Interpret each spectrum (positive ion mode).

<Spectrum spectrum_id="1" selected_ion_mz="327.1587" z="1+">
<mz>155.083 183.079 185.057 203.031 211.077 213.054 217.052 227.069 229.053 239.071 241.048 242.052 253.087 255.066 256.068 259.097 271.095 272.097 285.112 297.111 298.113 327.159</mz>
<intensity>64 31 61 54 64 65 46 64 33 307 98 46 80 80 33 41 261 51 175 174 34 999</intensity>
<ion>"" "" "" "" "" "C13H9O3+ loss of C7H14O" "" "C14H11O3+ loss of C6H12O" "" "C15H11O3+ loss of C5H12O" "C14H9O4+ loss of C6H14" "" "C16H13O3+ loss of C4H10O" "" "" "C15H15O4+ loss of C5H8" "C16H15O4+ loss of C4H8" "" "C17H17O4+ loss of C3H6" "C18H17O4+ loss of C2H6" "" "precursor"</ion>
</Spectrum>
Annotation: Likely formula C20H22O4 ([M+H]+, ion C20H23O4+). (p = 0.98). Observed at 541 s.
Ranked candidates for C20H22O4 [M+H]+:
Dentatin, C=CC(C)(C)c1c2c(c(OC)c3ccc(=O)oc13)C=CC(C)(C)O2, p=29%
C=CC(C)(C)c1c(OC)c2c(c3ccc(=O)oc13)OC(C)(C)C=C2, p=17%
none of these, p=54%

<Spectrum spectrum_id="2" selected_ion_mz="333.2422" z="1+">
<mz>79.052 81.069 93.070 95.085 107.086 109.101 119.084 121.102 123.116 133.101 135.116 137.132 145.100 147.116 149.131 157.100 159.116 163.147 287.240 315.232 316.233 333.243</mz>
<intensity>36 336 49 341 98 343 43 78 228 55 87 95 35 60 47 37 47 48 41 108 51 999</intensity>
<ion>"" "C6H9+" "C7H9+" "C7H11+" "C8H11+" "C8H13+" "C9H11+" "" "C9H15+" "C10H13+" "C10H15+ loss of C11H18O3" "C10H17+ loss of C11H16O3" "C11H13+ loss of C10H20O3" "C11H15+ loss of C10H18O3" "" "C12H13+ loss of C9H20O3" "C12H15+ loss of C9H18O3" "C12H19+ loss of C9H14O3" "" "C21H31O2+ loss of H2O" "" "precursor"</ion>
</Spectrum>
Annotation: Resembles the [M+H-H2O]+ spectrum of copalic acid (C=C1CCC2C(C)(C)CCCC2(C)C1CCC(C)=CC(=O)O, m/z 287.2369); the precursor differs by +CH2O2. 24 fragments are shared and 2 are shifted. That gives C21H33O3+. The formula is firmer than the structure. Observed at 540 s.

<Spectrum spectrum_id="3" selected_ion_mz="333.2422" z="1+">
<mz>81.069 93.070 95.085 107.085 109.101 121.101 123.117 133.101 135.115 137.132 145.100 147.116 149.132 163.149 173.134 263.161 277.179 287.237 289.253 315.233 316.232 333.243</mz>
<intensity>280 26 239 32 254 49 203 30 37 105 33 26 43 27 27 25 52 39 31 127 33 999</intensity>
<ion>"C6H9+" "C7H9+" "C7H11+" "C8H11+" "C8H13+" "C9H13+" "C9H15+" "C10H13+" "" "C10H17+ loss of C11H16O3" "C11H13+ loss of C10H20O3" "C11H15+ loss of C10H18O3" "C11H17+ loss of C10H16O3" "C12H19+ loss of C9H14O3" "" "" "C17H25O3+ loss of C4H8" "C20H31O+ loss of CH2O2" "C20H33O+ loss of CO2" "" "" "precursor"</ion>
</Spectrum>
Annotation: Likely formula C21H32O3 ([M+H]+, ion C21H33O3+). (p = 0.74). Observed at 541 s.

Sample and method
Species: Citrus sinensis
Instrument: maXis 4G
Preparation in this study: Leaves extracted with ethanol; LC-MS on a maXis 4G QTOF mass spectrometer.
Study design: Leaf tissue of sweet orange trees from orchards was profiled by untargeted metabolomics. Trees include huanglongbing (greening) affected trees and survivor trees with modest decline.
Material: leaf
Extract: ethanol
Method: maXis 4G LC-MS
Title: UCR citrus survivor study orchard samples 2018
